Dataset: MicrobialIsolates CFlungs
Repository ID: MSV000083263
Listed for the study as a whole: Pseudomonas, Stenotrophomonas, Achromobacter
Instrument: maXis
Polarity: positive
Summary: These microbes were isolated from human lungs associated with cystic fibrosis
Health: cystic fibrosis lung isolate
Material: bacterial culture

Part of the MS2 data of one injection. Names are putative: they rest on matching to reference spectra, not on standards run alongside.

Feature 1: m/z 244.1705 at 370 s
dominant (over 60%): 244.171 [precursor] | major (25 to 60%): 159.069 | minor (5 to 25%): 160.073, 172.076 [C11H10NO+ (piece *CCc1cc(=O)c2ccccc2[nH]1)] | trace (up to 5%): 173.082
ID: Neutral formula C16H21NO ([M+H]+); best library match HHQ, SMILES CCCCCCCc1cc(=O)c2ccccc2[nH]1. Belongs to Organoheterocyclic compounds > Quinolines and derivatives.

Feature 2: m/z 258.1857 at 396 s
dominant (over 60%): 258.186 [precursor] | minor (5 to 25%): 159.068, 172.075 [C11H10NO+], 173.085 | trace (up to 5%): 160.075 [C10H10NO+], 256.165
ID: Likely formula C17H23NO ([M+H]+, ion C17H24NO+). Confidence 0.98.
Ranked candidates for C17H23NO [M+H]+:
  2-n-octyl-4-hydroxyquinoline, CCCCCCCCc1cc(=O)c2ccccc2[nH]1: 0.48
  other: 0.52

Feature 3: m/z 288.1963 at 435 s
dominant (over 60%): 288.196 [precursor] | major (25 to 60%): 159.067 | minor (5 to 25%): 162.056 [C9H8NO2+], 172.076 [C11H10NO+], 186.090 [C12H12NO+] | trace (up to 5%): 144.047, 146.058, 147.069, 158.061 [C10H8NO+], 158.965, 160.069, 173.085, 175.062, 187.094, 200.106 [C13H14NO+], 214.122 [C14H16NO+], 228.137 [C15H18NO+], 271.182
ID: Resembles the [M+H]+ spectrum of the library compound (CCCCCCCCCc1c(C)c(O)c2ccccc2[n+]1[O-], m/z 302.2115); the precursor differs by -CH2. Ion C18H26NO2+, neutral C18H25NO2. The link is tentative.

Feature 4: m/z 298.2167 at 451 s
dominant (over 60%): 298.219 [precursor] | major (25 to 60%): 159.069, 172.076 [C11H10NO+] | minor (5 to 25%): 160.078, 173.084, 184.074 [C12H10NO+], 185.083, 199.097, 256.168 [C17H22NO+], 282.282, 296.202 | trace (up to 5%): 214.122 [C14H16NO+]
ID: Ion C20H28NO+; neutral C20H27NO, RDBE 8; structure open.

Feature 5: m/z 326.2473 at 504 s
dominant (over 60%): 326.247 [precursor] | major (25 to 60%): 172.075 [C11H10NO+] | minor (5 to 25%): 159.067, 173.081 | trace (up to 5%): 160.073, 184.074 [C12H10NO+], 185.082, 186.091 [C12H12NO+], 198.090 [C13H12NO+], 200.106 [C13H14NO+], 214.120 [C14H16NO+], 324.234
ID: Likely formula C22H31NO ([M+H]+, ion C22H32NO+). Likely class: Quinolines and derivatives. Confidence 0.95.
Ranked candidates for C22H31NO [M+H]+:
  2-[(E)-tridec-4-enyl]-1H-quinolin-4-one, CCCCCCCCC=CCCCc1cc(=O)c2ccccc2[nH]1: 0.30
  other: 0.70

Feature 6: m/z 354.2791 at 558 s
dominant (over 60%): 354.280 [precursor] | minor (5 to 25%): 159.066, 160.075 [C10H10NO+], 172.076 [C11H10NO+], 173.083, 242.157 | trace (up to 5%): 216.923, 229.145
ID: Likely formula C24H35NO ([M+H]+, ion C24H36NO+). Likely class: Quinolines and derivatives. Confidence 0.92.
Ranked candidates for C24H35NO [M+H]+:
  CCCCCCCCC=CCCCCCc1cc(=O)c2ccccc2[nH]1 (in silico): 0.12
  other: 0.88
